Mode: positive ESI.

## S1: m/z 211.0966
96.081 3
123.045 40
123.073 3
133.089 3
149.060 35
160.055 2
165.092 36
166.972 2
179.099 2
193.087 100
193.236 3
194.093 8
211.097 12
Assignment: Likely formula C11H14O4 ([M+H]+, ion C11H15O4+). tR 179 s.
Chance of each structure for C11H14O4 [M+H]+: O=C(O)CCCCc1cc(O)cc(O)c1 0.42 | 5-34DiHydroxyPhenylValeric acid, O=C(O)CCCCc1ccc(O)c(O)c1 0.08 | something else 0.50

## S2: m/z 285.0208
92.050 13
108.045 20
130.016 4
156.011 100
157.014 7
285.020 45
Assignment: [M+H]+, C10H9ClN4O2S, Nc1ccc(S(=O)(=O)Nc2ccc(Cl)nn2)cc1, Sulfachloropyridazine [level 2] Could also be Sulfaclozine (Nc1ccc(S(=O)(=O)Nc2cncc(Cl)n2)cc1). (Benzenoids / Benzene and substituted derivatives). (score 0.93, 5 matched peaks). tR 181 s.

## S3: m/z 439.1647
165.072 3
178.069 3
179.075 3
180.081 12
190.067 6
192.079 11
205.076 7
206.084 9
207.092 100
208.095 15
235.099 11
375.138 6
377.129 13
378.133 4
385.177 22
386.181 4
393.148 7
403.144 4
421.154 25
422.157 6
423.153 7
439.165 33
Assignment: The ion is C22H24ClN6O2+. Class: Azoles. tR 220 s.

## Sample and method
Organism or sample type: Homo sapiens
Instrument: maXis impact HD
Extract: 90% ethanol-water
Method: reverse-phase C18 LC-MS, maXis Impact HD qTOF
Material: stool (fecal swab)
Data set: American Gut Phase 1 - Metabolomics
MassIVE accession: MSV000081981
